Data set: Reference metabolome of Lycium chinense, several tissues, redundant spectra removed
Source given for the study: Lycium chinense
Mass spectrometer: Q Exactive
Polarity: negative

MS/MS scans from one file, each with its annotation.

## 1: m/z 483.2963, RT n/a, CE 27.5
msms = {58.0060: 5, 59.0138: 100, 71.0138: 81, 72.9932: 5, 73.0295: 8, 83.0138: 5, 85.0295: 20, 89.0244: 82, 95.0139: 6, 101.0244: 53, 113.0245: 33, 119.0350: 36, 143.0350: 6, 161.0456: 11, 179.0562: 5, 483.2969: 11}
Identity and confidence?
Likely formula C26H44O8 ([M-H]-, ion C26H43O8-). Likely class: Prenol lipids.
Annotated peaks: 59.0138 = C2H3O2-; 71.0138 = C3H3O2-; 72.9932 = C2HO3-; 73.0295 = C3H5O2-; 83.0138 = C4H3O2-; 85.0295 = C4H5O2-; 89.0244 = C3H5O3-; 95.0139 = C5H3O2-; 101.0244 = C4H5O3-; 113.0245 = C5H5O3-; 119.0350 = C4H7O4-; 143.0350 = C6H7O4-; 161.0456 = C6H9O5-; 179.0562 = C6H11O6-; 483.2969 = C26H43O8- (precursor)

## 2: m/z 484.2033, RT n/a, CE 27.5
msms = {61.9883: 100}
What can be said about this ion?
Formula only (level 4): ion C19H34NO13-; adduct uncertain.

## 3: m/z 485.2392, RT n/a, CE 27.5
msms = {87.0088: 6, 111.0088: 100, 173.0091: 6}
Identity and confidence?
Likely formula C24H38O10 ([M-H]-, ion C24H37O10-). Likely class: Carboxylic acids and derivatives.
Annotated peaks: 87.0088 = C3H3O3-; 111.0088 = C5H3O3-; 173.0091 = C6H5O6-

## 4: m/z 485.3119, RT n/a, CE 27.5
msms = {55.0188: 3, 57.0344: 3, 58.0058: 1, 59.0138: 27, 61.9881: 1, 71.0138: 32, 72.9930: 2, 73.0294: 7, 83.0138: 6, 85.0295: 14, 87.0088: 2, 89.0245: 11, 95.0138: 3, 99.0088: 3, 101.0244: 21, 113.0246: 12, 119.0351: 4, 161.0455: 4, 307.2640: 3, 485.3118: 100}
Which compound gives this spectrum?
Likely formula C26H46O8 ([M-H]-, ion C26H45O8-). Likely class: Prenol lipids.
Annotated peaks: 55.0188 = C3H3O-; 57.0344 = C3H5O-; 59.0138 = C2H3O2-; 71.0138 = C3H3O2-; 72.9930 = C2HO3-; 73.0294 = C3H5O2-; 83.0138 = C4H3O2-; 85.0295 = C4H5O2-; 87.0088 = C3H3O3-; 89.0245 = C3H5O3-; 95.0138 = C5H3O2-; 99.0088 = C4H3O3-; 101.0244 = C4H5O3-; 113.0246 = C5H5O3-; 119.0351 = C4H7O4-; 161.0455 = C6H9O5-; 485.3118 = C26H45O8- (precursor)

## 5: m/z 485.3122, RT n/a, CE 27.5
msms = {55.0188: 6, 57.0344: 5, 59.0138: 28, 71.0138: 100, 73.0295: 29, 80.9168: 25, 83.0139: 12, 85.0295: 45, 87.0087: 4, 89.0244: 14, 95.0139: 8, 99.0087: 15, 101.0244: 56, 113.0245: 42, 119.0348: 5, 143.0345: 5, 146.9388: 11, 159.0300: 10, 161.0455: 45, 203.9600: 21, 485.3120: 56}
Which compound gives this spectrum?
Likely formula C26H46O8 ([M-H]-, ion C26H45O8-). Likely class: Prenol lipids.
Annotated peaks: 55.0188 = C3H3O-; 57.0344 = C3H5O-; 59.0138 = C2H3O2-; 71.0138 = C3H3O2-; 73.0295 = C3H5O2-; 83.0139 = C4H3O2-; 85.0295 = C4H5O2-; 87.0087 = C3H3O3-; 89.0244 = C3H5O3-; 95.0139 = C5H3O2-; 99.0087 = C4H3O3-; 101.0244 = C4H5O3-; 113.0245 = C5H5O3-; 119.0348 = C4H7O4-; 143.0345 = C6H7O4-; 159.0300 = C6H7O5-; 161.0455 = C6H9O5-; 485.3120 = C26H45O8- (precursor)

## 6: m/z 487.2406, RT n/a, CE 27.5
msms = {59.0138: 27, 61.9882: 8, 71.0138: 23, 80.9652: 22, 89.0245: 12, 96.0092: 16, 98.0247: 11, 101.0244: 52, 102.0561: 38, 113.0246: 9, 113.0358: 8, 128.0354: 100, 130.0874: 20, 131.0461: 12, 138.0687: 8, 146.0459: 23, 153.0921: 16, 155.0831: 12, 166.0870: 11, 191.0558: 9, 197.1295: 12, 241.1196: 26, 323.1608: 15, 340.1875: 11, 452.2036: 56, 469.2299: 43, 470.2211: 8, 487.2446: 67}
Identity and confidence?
Likely formula C21H36N4O9 ([M-H]-, ion C21H35N4O9-). Likely class: Polypeptides.
Annotated peaks: 59.0138 = C2H3O2-; 71.0138 = C3H3O2-; 89.0245 = C3H5O3-; 96.0092 = C4H2NO2-; 98.0247 = C4H4NO2-; 101.0244 = C4H5O3-; 102.0561 = C4H8NO2-; 113.0246 = C5H5O3-; 113.0358 = C4H5N2O2-; 128.0354 = C5H6NO3-; 130.0874 = C6H12NO2-; 131.0461 = C4H7N2O3-; 146.0459 = C5H8NO4-; 153.0921 = C9H13O2-; 155.0831 = C7H11N2O2-; 166.0870 = C9H12NO2-; 191.0558 = C7H11O6-; 197.1295 = C10H17N2O2-; 241.1196 = C11H17N2O4-; 452.2036 = C21H30N3O8- (loss of H2O + NH3); 487.2446 = C21H35N4O9- (precursor)

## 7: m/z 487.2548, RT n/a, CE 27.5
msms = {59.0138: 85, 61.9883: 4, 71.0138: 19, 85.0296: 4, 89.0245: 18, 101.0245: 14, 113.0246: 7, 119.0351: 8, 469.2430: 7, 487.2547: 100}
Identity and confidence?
Best ion formula, uncertain: C24H39O10-.
Annotated peaks: 59.0138 = C2H3O2-; 71.0138 = C3H3O2-; 85.0296 = C4H5O2-; 89.0245 = C3H5O3-; 101.0245 = C4H5O3-; 113.0246 = C5H5O3-; 119.0351 = C4H7O4-; 487.2547 = C24H39O10- (precursor)

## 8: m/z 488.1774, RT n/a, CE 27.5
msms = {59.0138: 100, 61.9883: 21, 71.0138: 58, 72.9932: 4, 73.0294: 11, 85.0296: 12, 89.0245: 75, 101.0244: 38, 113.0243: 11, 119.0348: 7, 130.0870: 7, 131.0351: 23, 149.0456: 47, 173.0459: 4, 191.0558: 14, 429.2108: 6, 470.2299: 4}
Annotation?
The ion is best explained as C21H30NO12-.
Annotated peaks: 59.0138 = C2H3O2-; 71.0138 = C3H3O2-; 72.9932 = C2HO3-; 73.0294 = C3H5O2-; 85.0296 = C4H5O2-; 89.0245 = C3H5O3-; 101.0244 = C4H5O3-; 113.0243 = C5H5O3-; 119.0348 = C4H7O4-; 130.0870 = C6H12NO2-; 131.0351 = C5H7O4-; 149.0456 = C5H9O5-; 173.0459 = C7H9O5-; 191.0558 = C7H11O6-

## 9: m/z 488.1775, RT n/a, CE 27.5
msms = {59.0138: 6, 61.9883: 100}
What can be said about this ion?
Level 4: C21H30NO12-.
Annotated peaks: 59.0138 = C2H3O2-

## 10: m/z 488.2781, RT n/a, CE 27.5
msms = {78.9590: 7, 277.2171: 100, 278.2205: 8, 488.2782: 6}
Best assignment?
No confident match or formula.

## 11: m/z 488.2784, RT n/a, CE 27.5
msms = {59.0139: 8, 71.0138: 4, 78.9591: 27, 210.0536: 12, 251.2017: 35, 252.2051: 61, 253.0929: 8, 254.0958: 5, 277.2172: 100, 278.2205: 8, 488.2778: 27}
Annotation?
Unknown.

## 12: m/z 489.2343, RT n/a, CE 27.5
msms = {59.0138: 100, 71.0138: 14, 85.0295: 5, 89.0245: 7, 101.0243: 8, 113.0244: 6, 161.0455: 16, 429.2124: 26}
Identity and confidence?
Ion formula C23H37O11-; adduct and structure open. Likely class: Prenol lipids.
Annotated peaks: 59.0138 = C2H3O2-; 71.0138 = C3H3O2-; 85.0295 = C4H5O2-; 89.0245 = C3H5O3-; 101.0243 = C4H5O3-; 113.0244 = C5H5O3-; 161.0455 = C6H9O5-

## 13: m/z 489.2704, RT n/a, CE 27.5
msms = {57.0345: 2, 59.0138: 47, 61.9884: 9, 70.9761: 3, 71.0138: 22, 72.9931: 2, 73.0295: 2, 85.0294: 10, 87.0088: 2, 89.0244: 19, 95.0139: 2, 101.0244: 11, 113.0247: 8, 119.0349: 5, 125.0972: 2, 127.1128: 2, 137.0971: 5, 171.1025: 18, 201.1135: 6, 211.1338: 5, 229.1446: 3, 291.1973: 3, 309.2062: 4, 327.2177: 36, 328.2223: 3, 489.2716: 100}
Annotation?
Ion formula C24H41O10-; adduct and structure open. Likely class: Fatty Acyls.
Annotated peaks: 57.0345 = C3H5O-; 59.0138 = C2H3O2-; 71.0138 = C3H3O2-; 72.9931 = C2HO3-; 73.0295 = C3H5O2-; 85.0294 = C4H5O2-; 87.0088 = C3H3O3-; 89.0244 = C3H5O3-; 95.0139 = C5H3O2-; 101.0244 = C4H5O3-; 113.0247 = C5H5O3-; 119.0349 = C4H7O4-; 125.0972 = C8H13O-; 127.1128 = C8H15O-; 137.0971 = C9H13O-; 171.1025 = C9H15O3-; 201.1135 = C10H17O4-; 211.1338 = C12H19O3-; 229.1446 = C12H21O4-; 291.1973 = C18H27O3-; 327.2177 = C18H31O5-; 489.2716 = C24H41O10- (precursor)

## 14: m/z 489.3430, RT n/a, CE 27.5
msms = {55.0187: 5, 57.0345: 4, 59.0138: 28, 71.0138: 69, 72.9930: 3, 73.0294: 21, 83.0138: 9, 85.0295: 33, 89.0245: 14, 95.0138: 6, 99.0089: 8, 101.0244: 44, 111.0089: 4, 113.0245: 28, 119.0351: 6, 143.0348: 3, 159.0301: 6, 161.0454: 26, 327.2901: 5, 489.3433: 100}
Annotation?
Best ion formula, uncertain: C26H49O8-.
Annotated peaks: 55.0187 = C3H3O-; 57.0345 = C3H5O-; 59.0138 = C2H3O2-; 71.0138 = C3H3O2-; 72.9930 = C2HO3-; 73.0294 = C3H5O2-; 83.0138 = C4H3O2-; 85.0295 = C4H5O2-; 89.0245 = C3H5O3-; 95.0138 = C5H3O2-; 99.0089 = C4H3O3-; 101.0244 = C4H5O3-; 111.0089 = C5H3O3-; 113.0245 = C5H5O3-; 119.0351 = C4H7O4-; 143.0348 = C6H7O4-; 159.0301 = C6H7O5-; 161.0454 = C6H9O5-; 489.3433 = C26H49O8- (precursor)

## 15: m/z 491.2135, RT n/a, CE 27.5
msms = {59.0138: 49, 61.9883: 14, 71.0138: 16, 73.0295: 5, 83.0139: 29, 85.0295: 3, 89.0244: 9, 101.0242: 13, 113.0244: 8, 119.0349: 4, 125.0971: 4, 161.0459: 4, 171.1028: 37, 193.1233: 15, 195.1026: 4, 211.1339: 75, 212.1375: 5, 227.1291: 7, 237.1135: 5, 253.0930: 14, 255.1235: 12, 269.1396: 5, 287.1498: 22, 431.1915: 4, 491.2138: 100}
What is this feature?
Ion formula C22H35O12-; adduct and structure open.
Annotated peaks: 59.0138 = C2H3O2-; 71.0138 = C3H3O2-; 73.0295 = C3H5O2-; 83.0139 = C4H3O2-; 85.0295 = C4H5O2-; 89.0244 = C3H5O3-; 101.0242 = C4H5O3-; 113.0244 = C5H5O3-; 119.0349 = C4H7O4-; 125.0971 = C8H13O-; 161.0459 = C6H9O5-; 171.1028 = C9H15O3-; 193.1233 = C12H17O2-; 195.1026 = C11H15O3-; 211.1339 = C12H19O3-; 227.1291 = C12H19O4-; 237.1135 = C13H17O4-; 253.0930 = C9H17O8-; 269.1396 = C14H21O5-; 491.2138 = C22H35O12- (precursor)

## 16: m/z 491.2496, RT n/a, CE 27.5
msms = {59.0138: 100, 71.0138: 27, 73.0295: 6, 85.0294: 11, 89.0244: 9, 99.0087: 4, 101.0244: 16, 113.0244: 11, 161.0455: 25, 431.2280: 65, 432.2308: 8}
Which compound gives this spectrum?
Ion formula C23H39O11-; adduct and structure open.
Annotated peaks: 59.0138 = C2H3O2-; 71.0138 = C3H3O2-; 73.0295 = C3H5O2-; 85.0294 = C4H5O2-; 89.0244 = C3H5O3-; 99.0087 = C4H3O3-; 101.0244 = C4H5O3-; 113.0244 = C5H5O3-; 161.0455 = C6H9O5-

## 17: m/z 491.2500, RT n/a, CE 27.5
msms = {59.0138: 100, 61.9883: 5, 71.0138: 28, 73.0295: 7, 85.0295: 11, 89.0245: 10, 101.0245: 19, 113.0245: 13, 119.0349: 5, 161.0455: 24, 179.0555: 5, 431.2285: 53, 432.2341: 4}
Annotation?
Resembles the [M+CH3COO]- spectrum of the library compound (CC(O)C=CC1C(C)C(OC2OC(CO)C(O)C(O)C2O)C(O)CC1(C)C, m/z 449.2392); the precursor differs by +C2H2O. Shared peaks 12, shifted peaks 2. Likely C21H36O9, observed as [M+CH3COO]-. Suggests an acetyl group added. Treat the relationship as a lead only.
Annotated peaks: 59.0138 = C2H3O2-; 71.0138 = C3H3O2-; 73.0295 = C3H5O2-; 85.0295 = C4H5O2-; 89.0245 = C3H5O3-; 101.0245 = C4H5O3-; 113.0245 = C5H5O3-; 161.0455 = C6H9O5-; 431.2285 = C21H35O9- (loss of C2H4O2)

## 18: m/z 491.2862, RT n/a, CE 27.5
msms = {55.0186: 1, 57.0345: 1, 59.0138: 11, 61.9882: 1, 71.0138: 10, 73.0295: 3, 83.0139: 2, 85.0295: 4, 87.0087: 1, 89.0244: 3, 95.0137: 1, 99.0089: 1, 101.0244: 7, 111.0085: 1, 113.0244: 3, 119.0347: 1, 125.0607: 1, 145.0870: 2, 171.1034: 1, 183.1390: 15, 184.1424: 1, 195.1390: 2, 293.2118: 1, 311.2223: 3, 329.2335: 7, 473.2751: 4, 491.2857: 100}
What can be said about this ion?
Likely formula C24H44O10 ([M-H]-, ion C24H43O10-). Likely class: Fatty Acyls.
Annotated peaks: 55.0186 = C3H3O-; 57.0345 = C3H5O-; 59.0138 = C2H3O2-; 71.0138 = C3H3O2-; 73.0295 = C3H5O2-; 83.0139 = C4H3O2-; 85.0295 = C4H5O2-; 87.0087 = C3H3O3-; 89.0244 = C3H5O3-; 95.0137 = C5H3O2-; 99.0089 = C4H3O3-; 101.0244 = C4H5O3-; 111.0085 = C5H3O3-; 113.0244 = C5H5O3-; 119.0347 = C4H7O4-; 125.0607 = C7H9O2-; 145.0870 = C7H13O3-; 171.1034 = C9H15O3-; 183.1390 = C11H19O2-; 195.1390 = C12H19O2-; 329.2335 = C18H33O5-; 491.2857 = C24H43O10- (precursor)

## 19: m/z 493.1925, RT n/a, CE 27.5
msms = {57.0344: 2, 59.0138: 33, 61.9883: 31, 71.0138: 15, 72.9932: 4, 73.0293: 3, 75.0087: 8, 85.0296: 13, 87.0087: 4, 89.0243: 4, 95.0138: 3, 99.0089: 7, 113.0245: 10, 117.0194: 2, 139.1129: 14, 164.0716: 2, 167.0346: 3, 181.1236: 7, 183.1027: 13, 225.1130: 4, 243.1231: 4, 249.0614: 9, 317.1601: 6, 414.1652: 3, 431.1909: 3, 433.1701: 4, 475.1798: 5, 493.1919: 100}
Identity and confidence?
Ion formula C21H33O13-; adduct and structure open.
Annotated peaks: 57.0344 = C3H5O-; 59.0138 = C2H3O2-; 71.0138 = C3H3O2-; 72.9932 = C2HO3-; 73.0293 = C3H5O2-; 75.0087 = C2H3O3-; 85.0296 = C4H5O2-; 87.0087 = C3H3O3-; 89.0243 = C3H5O3-; 95.0138 = C5H3O2-; 99.0089 = C4H3O3-; 113.0245 = C5H5O3-; 117.0194 = C4H5O4-; 139.1129 = C9H15O-; 167.0346 = C8H7O4-; 181.1236 = C11H17O2-; 183.1027 = C10H15O3-; 225.1130 = C12H17O4-; 249.0614 = C9H13O8-; 493.1919 = C21H33O13- (precursor)

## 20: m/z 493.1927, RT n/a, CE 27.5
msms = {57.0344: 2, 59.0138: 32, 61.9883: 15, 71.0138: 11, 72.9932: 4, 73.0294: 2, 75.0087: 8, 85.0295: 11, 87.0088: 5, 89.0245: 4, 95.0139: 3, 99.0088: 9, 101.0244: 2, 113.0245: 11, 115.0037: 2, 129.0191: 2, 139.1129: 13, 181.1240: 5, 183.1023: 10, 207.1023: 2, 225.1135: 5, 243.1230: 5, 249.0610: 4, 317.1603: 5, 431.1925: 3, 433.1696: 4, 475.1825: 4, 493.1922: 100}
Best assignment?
Ion formula C21H33O13-; adduct and structure open.
Annotated peaks: 57.0344 = C3H5O-; 59.0138 = C2H3O2-; 71.0138 = C3H3O2-; 72.9932 = C2HO3-; 73.0294 = C3H5O2-; 75.0087 = C2H3O3-; 85.0295 = C4H5O2-; 87.0088 = C3H3O3-; 89.0245 = C3H5O3-; 95.0139 = C5H3O2-; 99.0088 = C4H3O3-; 101.0244 = C4H5O3-; 113.0245 = C5H5O3-; 115.0037 = C4H3O4-; 129.0191 = C5H5O4-; 139.1129 = C9H15O-; 181.1240 = C11H17O2-; 183.1023 = C10H15O3-; 225.1135 = C12H17O4-; 431.1925 = C20H31O10- (loss of CH2O3); 475.1825 = C21H31O12- (loss of H2O); 493.1922 = C21H33O13- (precursor)
